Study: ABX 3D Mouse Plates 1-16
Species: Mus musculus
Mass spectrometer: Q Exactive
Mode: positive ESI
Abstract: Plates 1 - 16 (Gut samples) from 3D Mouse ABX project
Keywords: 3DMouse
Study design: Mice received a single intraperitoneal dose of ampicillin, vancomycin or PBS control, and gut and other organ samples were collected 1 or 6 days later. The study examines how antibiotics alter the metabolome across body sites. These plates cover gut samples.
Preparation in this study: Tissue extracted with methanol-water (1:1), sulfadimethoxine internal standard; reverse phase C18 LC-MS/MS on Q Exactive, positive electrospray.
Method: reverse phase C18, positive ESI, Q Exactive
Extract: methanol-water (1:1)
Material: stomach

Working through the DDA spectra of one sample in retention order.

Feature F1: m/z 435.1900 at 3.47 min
435.1895;100 (precursor)
181.8950;5
181.0502;10 (C9H9O4+)
180.1992;5
120.0807;5 (C8H10N+)
86.0967;24 (C5H12N+)
84.0444;4 (C4H6NO+)
70.0654;18 (C4H8N+)
Call: Ion C23H28N2NaO5+, likely [M+Na]+ of C23H28N2O5; structure open. Class: Cinnamic acids and derivatives. This ion alone may not settle the call.

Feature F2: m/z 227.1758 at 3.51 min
227.1764;48 (precursor)
208.9439;3
204.9371;3
203.9388;5
199.1809;5 (C11H23N2O+)
182.1545;36 (C11H20NO+)
154.1593;15 (C10H20N+)
114.0917;12 (C6H12NO+)
89.9568;3
86.0966;100 (C5H12N+)
70.0656;4 (C4H8N+)
66.8981;3
62.0663;2
57.0661;2
Call: Composition C12H23N2O2+; not identified further. Class: Carboxylic acids and derivatives.

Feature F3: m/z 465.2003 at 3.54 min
465.2006;100 (precursor)
390.8828;1
188.0710;2 (C11H10NO2+)
134.1470;1
129.0667;1 (C5H9N2O2+)
120.0809;6 (C8H10N+)
108.0222;1
86.0968;14 (C5H12N+)
70.0655;2 (C4H8N+)
63.0798;1
55.0246;1
Call: Ion C24H30N2NaO6+, likely [M+Na]+ of C24H30N2O6; structure open. Class: Cinnamic acids and derivatives. This ion alone may not settle the call.

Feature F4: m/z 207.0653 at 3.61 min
207.0653;49 (precursor)
201.9433;4
192.0423;7
184.9688;5
179.0713;12 (C10H11O3+)
175.0396;100 (C10H7O3+)
162.0555;67
157.0399;5
150.1372;4
149.0607;5 (C9H9O2+)
148.0486;3
147.0444;76 (C9H7O2+)
119.0494;84 (C8H7O+)
91.0544;35 (C7H7+)
80.0109;3
73.9224;3
Call: Composition C11H11O4+; not identified further.

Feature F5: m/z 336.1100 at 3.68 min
298.7197;4
238.2561;4
192.0657;5 (C10H10NO3+)
174.0554;27 (C10H8NO2+)
146.0604;100 (C9H8NO+)
131.0687;9
130.0650;28 (C9H8N+)
87.9436;4
Call: Composition C16H18NO7+; not identified further.
Structure candidates for C16H19NO8 [M+H-H2O]+, most likely first: 2-oxindole-3-acetyl-glucose, O=C(CC1C(=O)Nc2ccccc21)OC1OC(CO)C(O)C(O)C1O 0.08; O=C(CC1C(=O)Nc2ccccc21)OCC1OC(O)C(O)C(O)C1O (in silico) 0.05; not listed 0.87

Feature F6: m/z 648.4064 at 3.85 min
648.4055;100 (precursor)
604.3820;7
451.4659;5
440.7557;6
375.2006;6
374.1765;5 (C11H25N7NaO6+)
271.9449;5
261.7133;5
190.0505;6 (C10H8NO3+)
162.0550;21 (C9H8NO2+)
129.1022;20 (C6H13N2O+)
120.0805;6 (C8H10N+)
110.0709;4 (C5H8N3+)
86.0968;24 (C5H12N+)
84.0810;10 (C5H10N+)
72.0812;5 (C4H10N+)
70.0655;23 (C4H8N+)
55.9374;4
Call: Ion C30H55N7NaO7+, likely [M+Na]+ of C30H55N7O7; structure open. This ion alone may not settle the call.

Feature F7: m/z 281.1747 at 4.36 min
281.1753;44 (precursor)
171.1171;46 (C13H15+)
161.1329;22 (C12H17+)
147.1173;63 (C11H15+)
133.1015;23 (C10H13+)
129.0705;27 (C10H9+)
119.0859;57 (C9H11+)
107.0859;29 (C8H11+)
105.0701;61 (C8H9+)
95.0857;56 (C7H11+)
95.0493;28 (C6H7O+)
93.0701;88 (C7H9+)
91.0544;54 (C7H7+)
83.0494;40 (C5H7O+)
81.0703;58 (C6H9+)
79.0546;100 (C6H7+)
67.0547;71 (C5H7+)
57.0341;18 (C3H5O+)
Call: Composition C16H25O4+; not identified further.

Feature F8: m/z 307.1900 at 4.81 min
307.1912;16 (precursor)
289.1799;100 (C18H25O3+)
163.1118;9 (C11H15O+)
135.0811;11 (C9H11O+)
123.0810;12 (C8H11O+)
121.0652;16 (C8H9O+)
119.0855;12 (C9H11+)
111.0441;28 (C6H7O2+)
109.0655;13 (C7H9O+)
107.0858;15 (C8H11+)
107.0494;9 (C7H7O+)
105.0703;9 (C8H9+)
93.0701;28 (C7H9+)
83.0494;9 (C5H7O+)
81.0701;31 (C6H9+)
79.0546;12 (C6H7+)
67.0548;9 (C5H7+)
57.0340;12 (C3H5O+)
Call: Composition C18H27O4+; not identified further.

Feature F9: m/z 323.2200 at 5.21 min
323.2235;17 (precursor)
305.2099;13
273.1868;5 (C18H25O2+)
149.0963;6 (C10H13O+)
135.1167;5 (C10H15+)
134.9921;4
119.0861;4
109.0651;100 (C7H9O+)
95.0854;6 (C7H11+)
93.0700;5 (C7H9+)
81.0703;70 (C6H9+)
79.0546;6 (C6H7+)
67.0547;4 (C5H7+)
57.0341;4
Call: Composition C19H31O4+; not identified further.

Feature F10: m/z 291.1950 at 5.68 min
291.1964;100 (precursor)
285.8536;4
273.1857;5 (C18H25O2+)
259.2072;5
179.0543;3
149.1326;7 (C11H17+)
135.1170;7 (C10H15+)
133.1017;4 (C10H13+)
121.1016;4 (C9H13+)
107.0855;7 (C8H11+)
107.0496;4 (C7H7O+)
99.0806;4 (C6H11O+)
95.0856;12 (C7H11+)
93.0702;6 (C7H9+)
81.0702;6 (C6H9+)
79.0543;4 (C6H7+)
69.0705;3 (C5H9+)
67.0548;5 (C5H7+)
Call: Composition C18H27O3+; not identified further.

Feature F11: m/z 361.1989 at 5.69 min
361.1994;100 (precursor)
276.1656;2
275.1620;31 (C15H24NaO3+)
238.1121;2
237.1103;33 (C11H18NaO4+)
Call: Ion C19H30NaO5+, likely [M+Na]+ of C19H30O5; structure open.

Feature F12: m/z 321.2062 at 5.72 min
321.2077;29 (precursor)
289.1801;100 (C18H25O3+)
261.1846;9 (C17H25O2+)
233.1556;14
163.0758;24 (C10H11O2+)
159.1175;9 (C12H15+)
159.0819;9 (C11H11O+)
145.1019;8 (C11H13+)
133.1019;8 (C10H13+)
119.0859;10 (C9H11+)
111.0447;9 (C6H7O2+)
109.0650;12 (C7H9O+)
107.0855;9 (C8H11+)
95.0858;14 (C7H11+)
93.0700;13 (C7H9+)
81.0702;36 (C6H9+)
67.0549;10 (C5H7+)
57.0340;9 (C3H5O+)
Call: Composition C19H29O4+; not identified further.
